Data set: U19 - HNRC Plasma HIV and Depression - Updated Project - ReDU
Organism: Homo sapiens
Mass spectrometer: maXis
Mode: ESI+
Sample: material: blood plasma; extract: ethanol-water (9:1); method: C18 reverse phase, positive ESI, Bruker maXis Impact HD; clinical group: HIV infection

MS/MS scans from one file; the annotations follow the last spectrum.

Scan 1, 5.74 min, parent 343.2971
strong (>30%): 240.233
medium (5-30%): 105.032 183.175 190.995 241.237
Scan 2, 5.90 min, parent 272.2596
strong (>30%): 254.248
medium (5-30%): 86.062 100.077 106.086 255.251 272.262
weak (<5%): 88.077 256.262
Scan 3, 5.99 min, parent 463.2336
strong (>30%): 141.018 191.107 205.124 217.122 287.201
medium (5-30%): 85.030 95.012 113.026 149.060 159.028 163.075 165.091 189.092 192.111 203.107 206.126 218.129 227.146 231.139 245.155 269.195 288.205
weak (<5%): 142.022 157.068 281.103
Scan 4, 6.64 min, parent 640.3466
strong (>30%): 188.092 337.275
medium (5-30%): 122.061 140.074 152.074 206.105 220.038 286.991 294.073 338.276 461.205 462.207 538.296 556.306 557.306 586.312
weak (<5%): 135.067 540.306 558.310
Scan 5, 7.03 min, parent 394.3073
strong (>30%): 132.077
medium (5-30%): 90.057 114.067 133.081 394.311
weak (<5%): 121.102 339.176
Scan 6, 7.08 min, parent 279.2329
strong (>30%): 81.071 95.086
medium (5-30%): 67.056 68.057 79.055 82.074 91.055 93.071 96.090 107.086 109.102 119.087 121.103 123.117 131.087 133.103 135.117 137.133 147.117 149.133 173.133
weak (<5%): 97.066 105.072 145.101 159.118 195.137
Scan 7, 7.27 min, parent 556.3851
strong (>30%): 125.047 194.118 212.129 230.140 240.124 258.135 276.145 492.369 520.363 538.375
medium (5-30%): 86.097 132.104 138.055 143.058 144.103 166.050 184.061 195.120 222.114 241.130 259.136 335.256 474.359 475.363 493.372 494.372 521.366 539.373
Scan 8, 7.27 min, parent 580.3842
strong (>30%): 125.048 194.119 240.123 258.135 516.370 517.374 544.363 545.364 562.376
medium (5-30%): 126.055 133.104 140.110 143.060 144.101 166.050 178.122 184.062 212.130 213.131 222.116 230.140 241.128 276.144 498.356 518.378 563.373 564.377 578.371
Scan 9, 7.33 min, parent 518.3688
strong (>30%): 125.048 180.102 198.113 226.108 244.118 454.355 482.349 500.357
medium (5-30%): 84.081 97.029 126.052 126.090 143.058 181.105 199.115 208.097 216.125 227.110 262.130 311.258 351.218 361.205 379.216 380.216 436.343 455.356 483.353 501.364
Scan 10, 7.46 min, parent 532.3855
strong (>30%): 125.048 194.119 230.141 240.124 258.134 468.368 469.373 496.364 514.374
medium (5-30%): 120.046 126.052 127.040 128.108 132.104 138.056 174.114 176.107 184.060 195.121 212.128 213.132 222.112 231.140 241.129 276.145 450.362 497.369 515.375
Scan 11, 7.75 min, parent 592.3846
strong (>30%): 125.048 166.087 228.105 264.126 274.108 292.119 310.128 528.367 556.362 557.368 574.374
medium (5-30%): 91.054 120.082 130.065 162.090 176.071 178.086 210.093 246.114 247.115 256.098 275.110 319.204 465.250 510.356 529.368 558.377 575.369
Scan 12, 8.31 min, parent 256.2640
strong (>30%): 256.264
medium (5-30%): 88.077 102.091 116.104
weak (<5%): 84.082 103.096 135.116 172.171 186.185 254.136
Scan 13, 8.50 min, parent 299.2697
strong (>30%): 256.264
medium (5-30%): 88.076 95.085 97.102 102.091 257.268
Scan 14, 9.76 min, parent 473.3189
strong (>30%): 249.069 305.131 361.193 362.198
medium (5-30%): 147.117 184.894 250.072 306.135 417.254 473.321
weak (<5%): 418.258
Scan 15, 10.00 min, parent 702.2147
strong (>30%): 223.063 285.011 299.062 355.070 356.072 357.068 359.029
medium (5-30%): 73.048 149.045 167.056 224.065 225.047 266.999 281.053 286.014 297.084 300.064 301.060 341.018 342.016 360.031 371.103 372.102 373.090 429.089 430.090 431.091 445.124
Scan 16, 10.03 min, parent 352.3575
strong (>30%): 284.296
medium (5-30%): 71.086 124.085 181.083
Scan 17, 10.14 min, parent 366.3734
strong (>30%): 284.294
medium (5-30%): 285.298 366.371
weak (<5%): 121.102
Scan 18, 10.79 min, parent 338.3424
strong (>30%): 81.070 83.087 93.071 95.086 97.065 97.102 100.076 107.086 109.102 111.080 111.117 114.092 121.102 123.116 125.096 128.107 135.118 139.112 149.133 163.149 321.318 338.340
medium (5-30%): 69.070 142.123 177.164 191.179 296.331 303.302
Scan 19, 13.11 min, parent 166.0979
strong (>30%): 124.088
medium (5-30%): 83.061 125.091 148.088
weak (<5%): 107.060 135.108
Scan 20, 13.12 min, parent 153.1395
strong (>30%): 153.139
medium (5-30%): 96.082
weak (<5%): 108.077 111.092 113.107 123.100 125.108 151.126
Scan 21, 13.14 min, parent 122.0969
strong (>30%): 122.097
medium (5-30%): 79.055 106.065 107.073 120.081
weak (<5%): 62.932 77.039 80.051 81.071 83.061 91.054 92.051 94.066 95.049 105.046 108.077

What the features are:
1 (343.2971): Ion formula C19H39N2O3+; adduct and structure open.
Fragment ions: m/z 183.175 C12H23O+; m/z 240.233 C15H30NO+
2 (272.2596): Likely formula C16H33NO2 ([M+H]+, ion C16H34NO2+).
Possible structures for C16H33NO2 [M+H]+ (probability): CCCCCCCCCCCCN1CCOC(O)C1 (in silico): 11%; none of these: 89%
Fragment ions: m/z 88.077 C4H10NO+; m/z 100.077 C5H10NO+; m/z 106.086 C4H12NO2+; m/z 254.248 C16H32NO+ (H2O lost); m/z 272.262 C16H34NO2+ (precursor)
3 (463.2336): Ion formula C25H35O8+; adduct and structure open. Confidence 0.98.
Fragment ions: m/z 85.030 C4H5O2+; m/z 95.012 C5H3O2+; m/z 141.018 C6H5O4+; m/z 149.060 C9H9O2+; m/z 159.028 C6H7O5+; m/z 163.075 C10H11O2+; m/z 165.091 C10H13O2+; m/z 189.092 C12H13O2+; m/z 191.107 C12H15O2+; m/z 203.107 C13H15O2+; m/z 205.124 C13H17O2+; m/z 227.146 C16H19O+; m/z 231.139 C15H19O2+; m/z 245.155 C16H21O2+; m/z 281.103 C14H17O6+; m/z 287.201 C19H27O2+
4 (640.3466): Likely formula C29H54NO12P ([M+H]+, ion C29H55NO12P+). Confidence 0.95.
Possible structures for C29H54NO12P [M+H]+ (probability): CCCCCC=CCC=CCCCCCCCC(=O)OCC(O)COP(=O)(O)OCCNCC1(O)OCC(O)C(O)C1O: 44%; CCCCCC=CCC=CCCCCCCCC(=O)OC(CO)COP(=O)(O)OCCNCC1(O)OCC(O)C(O)C1O: 27%; Hexosyl LPE 18:2, CCCCCC=CCC=CCCCCCCCC(=O)OC(CO)COP(=O)(O)OCCNC1OC(CO)C(O)C(O)C1O: 6%; none of these: 23%
Fragment ions: m/z 122.061 C7H8NO+; m/z 135.067 C5H11O4+; m/z 188.092 C8H14NO4+; m/z 206.105 C8H16NO5+; m/z 220.038 C7H11NO5P+; m/z 337.275 C21H37O3+; m/z 538.296 C28H45NO7P+; m/z 556.306 C28H47NO8P+ (CH8O4 lost)
5 (394.3073): Likely formula C22H39N3O3 ([M+H]+, ion C22H40N3O3+).
Fragment ions: m/z 90.057 C3H8NO2+; m/z 114.067 C4H8N3O+; m/z 121.102 C9H13+; m/z 132.077 C4H10N3O2+; m/z 394.311 C22H40N3O3+ (precursor)
6 (279.2329): FA 18:3, C18H30O2, [M+H]+ (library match).
Fragment ions: m/z 67.056 C5H7+; m/z 79.055 C6H7+; m/z 81.071 C6H9+; m/z 91.055 C7H7+; m/z 93.071 C7H9+; m/z 95.086 C7H11+; m/z 97.066 C6H9O+; m/z 105.072 C8H9+; m/z 107.086 C8H11+; m/z 109.102 C8H13+; m/z 119.087 C9H11+; m/z 121.103 C9H13+; m/z 123.117 C9H15+; m/z 131.087 C10H11+; m/z 133.103 C10H13+; m/z 135.117 C10H15+; m/z 137.133 C10H17+; m/z 145.101 C11H13+; m/z 147.117 C11H15+; m/z 149.133 C11H17+
7 (556.3851): Likely formula C30H53NO8 ([M+H]+, ion C30H54NO8+). Confidence 0.94.
Fragment ions: m/z 86.097 C5H12N+; m/z 132.104 C6H14NO2+; m/z 138.055 C7H8NO2+; m/z 144.103 C7H14NO2+; m/z 166.050 C8H8NO3+; m/z 184.061 C8H10NO4+; m/z 194.118 C11H16NO2+; m/z 212.129 C11H18NO3+; m/z 222.114 C12H16NO3+; m/z 230.140 C11H20NO4+; m/z 240.124 C12H18NO4+; m/z 258.135 C12H20NO5+; m/z 276.145 C12H22NO6+; m/z 474.359 C29H48NO4+ (CH6O4 lost); m/z 492.369 C29H50NO5+ (CH2O2 + H2O lost); m/z 520.363 C30H50NO6+ (2 H2O lost); m/z 538.375 C30H52NO7+ (H2O lost)
8 (580.3842): Ion formula probably C32H54NO8+.
Fragment ions: m/z 126.055 C6H8NO2+; m/z 144.101 C7H14NO2+; m/z 166.050 C8H8NO3+; m/z 178.122 C11H16NO+; m/z 184.062 C8H10NO4+; m/z 194.119 C11H16NO2+; m/z 212.130 C11H18NO3+; m/z 230.140 C11H20NO4+; m/z 240.123 C12H18NO4+; m/z 258.135 C12H20NO5+; m/z 276.144 C12H22NO6+; m/z 516.370 C31H50NO5+ (CH2O2 + H2O lost); m/z 544.363 C32H50NO6+ (2 H2O lost); m/z 562.376 C32H52NO7+ (H2O lost)
9 (518.3688): Likely formula C27H51NO8 ([M+H]+, ion C27H52NO8+).
Possible structures for C27H51NO8 [M+H]+ (probability): CCCCCCCCCCCCCCCC(=O)OC(CO)C(O)C(O)C(=O)CNC(C(=O)O)C(C)C (in silico): 7%; CCCCCCCCCCCCCCCC(=O)OCC1OC(O)(CNC(C(=O)O)C(C)C)C(O)C1O (in silico): 4%; none of these: 89%
Fragment ions: m/z 84.081 C5H10N+; m/z 97.029 C5H5O2+; m/z 180.102 C10H14NO2+; m/z 198.113 C10H16NO3+; m/z 208.097 C11H14NO3+; m/z 216.125 C10H18NO4+; m/z 226.108 C11H16NO4+; m/z 244.118 C11H18NO5+; m/z 262.130 C11H20NO6+; m/z 311.258 C19H35O3+; m/z 436.343 C26H46NO4+ (CH6O4 lost); m/z 454.355 C26H48NO5+ (CH2O2 + H2O lost); m/z 482.349 C27H48NO6+ (2 H2O lost); m/z 500.357 C27H50NO7+ (H2O lost)
10 (532.3855): Likely formula C28H53NO8 ([M+H]+, ion C28H54NO8+).
Fragment ions: m/z 120.046 C7H6NO+; m/z 127.040 C6H7O3+; m/z 128.108 C7H14NO+; m/z 132.104 C6H14NO2+; m/z 138.056 C7H8NO2+; m/z 174.114 C8H16NO3+; m/z 176.107 C11H14NO+; m/z 184.060 C8H10NO4+; m/z 194.119 C11H16NO2+; m/z 212.128 C11H18NO3+; m/z 230.141 C11H20NO4+; m/z 231.140 C15H19O2+; m/z 240.124 C12H18NO4+; m/z 258.134 C12H20NO5+; m/z 276.145 C12H22NO6+; m/z 450.362 C27H48NO4+ (CH6O4 lost); m/z 468.368 C27H50NO5+ (CH2O2 + H2O lost); m/z 496.364 C28H50NO6+ (2 H2O lost); m/z 514.374 C28H52NO7+ (H2O lost)
11 (592.3846): Likely formula C33H53NO8 ([M+H]+, ion C33H54NO8+).
Fragment ions: m/z 91.054 C7H7+; m/z 120.082 C8H10N+; m/z 130.065 C9H8N+; m/z 166.087 C9H12NO2+; m/z 176.071 C10H10NO2+; m/z 178.086 C10H12NO2+; m/z 210.093 C14H12NO+; m/z 228.105 C14H14NO2+; m/z 246.114 C14H16NO3+; m/z 256.098 C15H14NO3+; m/z 264.126 C14H18NO4+; m/z 274.108 C15H16NO4+; m/z 292.119 C15H18NO5+; m/z 310.128 C15H20NO6+; m/z 465.250 C25H37O8+; m/z 556.362 C33H50NO6+ (2 H2O lost); m/z 574.374 C33H52NO7+ (H2O lost)
12 (256.2640): Likely formula C16H33NO ([M+H]+, ion C16H34NO+). Class: Fatty Acyls. Confidence 0.93.
Possible structures for C16H33NO [M+H]+ (probability): Palmitamide, CCCCCCCCCCCCCCCC(N)=O: 10%; N-methylpentadecanamide, CCCCCCCCCCCCCCC(=O)NC: 6%; none of these: 84%
Fragment ions: m/z 84.082 C5H10N+; m/z 88.077 C4H10NO+; m/z 102.091 C5H12NO+; m/z 135.116 C10H15+; m/z 172.171 C10H22NO+ (C6H12 lost); m/z 186.185 C11H24NO+ (C5H10 lost); m/z 256.264 C16H34NO+ (precursor)
13 (299.2697): Likely formula C17H34N2O2 ([M+H]+, ion C17H35N2O2+).
Possible structures for C17H34N2O2 [M+H]+ (probability): N-carbamoylhexadecanamide, CCCCCCCCCCCCCCCC(=O)NC(N)=O: 46%; none of these: 54%
Fragment ions: m/z 88.076 C4H10NO+; m/z 95.085 C7H11+; m/z 97.102 C7H13+; m/z 102.091 C5H12NO+; m/z 256.264 C16H34NO+ (HNCO lost)
14 (473.3189): Likely formula C29H45O3P ([M+H]+, ion C29H46O3P+). Class: Benzene and substituted derivatives. Confidence 0.94.
Possible structures for C29H45O3P [M+H]+ (probability): CC(C)(C)c1ccc(OP(C)(=O)Oc2ccc(C(C)(C)C)cc2C(C)(C)C)c(C(C)(C)C)c1: 25%; bis(2,4-ditert-butylphenyl) methyl phosphite, COP(Oc1ccc(C(C)(C)C)cc1C(C)(C)C)Oc1ccc(C(C)(C)C)cc1C(C)(C)C: 14%; Cc1cc(C(C)(C)C)c(OP(O)Oc2ccc(C(C)(C)C)cc2C(C)(C)C)c(C(C)(C)C)c1: 11%; none of these: 50%
Fragment ions: m/z 147.117 C11H15+; m/z 305.131 C17H22O3P+; m/z 361.193 C21H30O3P+; m/z 473.321 C29H46O3P+ (precursor)
15 (702.2147): Unknown.
16 (352.3575): Ion formula C23H46NO+; adduct and structure open.
Possible structures for C23H45NO [M+H]+ (probability): N-cyclopentyloctadecanamide, CCCCCCCCCCCCCCCCCC(=O)NC1CCCC1: 12%; none of these: 88%
Fragment ions: m/z 71.086 C5H11+; m/z 284.296 C18H38NO+ (C5H8 lost)
17 (366.3734): Likely formula C24H47NO ([M+H]+, ion C24H48NO+).
Possible structures for C24H47NO [M+H]+ (probability): N-cyclohexyloctadecanamide, CCCCCCCCCCCCCCCCCC(=O)NC1CCCCC1: 49%; none of these: 51%
Fragment ions: m/z 121.102 C9H13+; m/z 284.294 C18H38NO+ (C6H10 lost); m/z 366.371 C24H48NO+ (precursor)
18 (338.3424): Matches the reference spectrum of FA 22:1 amide: C22H43NO, ion [M+H]+.
Fragment ions: m/z 69.070 C5H9+; m/z 81.070 C6H9+; m/z 83.087 C6H11+; m/z 93.071 C7H9+; m/z 95.086 C7H11+; m/z 97.065 C6H9O+; m/z 97.102 C7H13+; m/z 100.076 C5H10NO+; m/z 107.086 C8H11+; m/z 109.102 C8H13+; m/z 111.080 C7H11O+; m/z 111.117 C8H15+; m/z 114.092 C6H12NO+; m/z 121.102 C9H13+; m/z 123.116 C9H15+; m/z 125.096 C8H13O+; m/z 128.107 C7H14NO+; m/z 135.118 C10H15+; m/z 139.112 C9H15O+; m/z 142.123 C8H16NO+; m/z 149.133 C11H17+; m/z 163.149 C12H19+; m/z 177.164 C13H21+; m/z 321.318 C22H41O+ (NH3 lost); m/z 338.340 C22H44NO+ (precursor)
19 (166.0979): Likely formula C8H11N3O ([M+H]+, ion C8H12N3O+). Class: Organonitrogen compounds.
Possible structures for C8H11N3O [M+H]+ (probability): N-(4,6-dimethylpyrimidin-2-yl)acetamide, CC(=O)Nc1nc(C)cc(C)n1: 5%; N-(2,5-dimethylpyrimidin-4-yl)acetamide, CC(=O)Nc1nc(C)ncc1C (in silico): 5%; none of these: 90%
Fragment ions: m/z 83.061 C4H7N2+ (C4H5NO lost); m/z 107.060 C6H7N2+ (C2H5NO lost); m/z 124.088 C6H10N3+ (C2H2O lost); m/z 148.088 C8H10N3+ (H2O lost)
20 (153.1395): Ion formula C9H17N2+; adduct and structure open. Confidence 1.00.
Fragment ions: m/z 96.082 C6H10N+ (C3H7N lost); m/z 111.092 C6H11N2+ (C3H6 lost); m/z 113.107 C6H13N2+ (C3H4 lost); m/z 125.108 C7H13N2+ (C2H4 lost); m/z 153.139 C9H17N2+ (precursor)
21 (122.0969): Likely formula C8H11N ([M+H]+, ion C8H12N+).
Possible structures for C8H11N [M+H]+ (probability): 2,4,6-Trimethylpyridine, Cc1cc(C)nc(C)c1: 21%; 3,5-Xylidine, Cc1cc(C)cc(N)c1: 4%; 2,3-Xylidine, Cc1cccc(N)c1C: 3%; 2,4-Dimethylaniline, Cc1ccc(N)c(C)c1: 3%; none of these: 69%
Fragment ions: m/z 77.039 C6H5+ (C2H7N lost); m/z 79.055 C6H7+ (C2H5N lost); m/z 80.051 C5H6N+ (C3H6 lost); m/z 81.071 C6H9+ (C2H3N lost); m/z 91.054 C7H7+ (CH5N lost); m/z 94.066 C6H8N+ (C2H4 lost); m/z 106.065 C7H8N+ (CH4 lost); m/z 122.097 C8H12N+ (precursor)
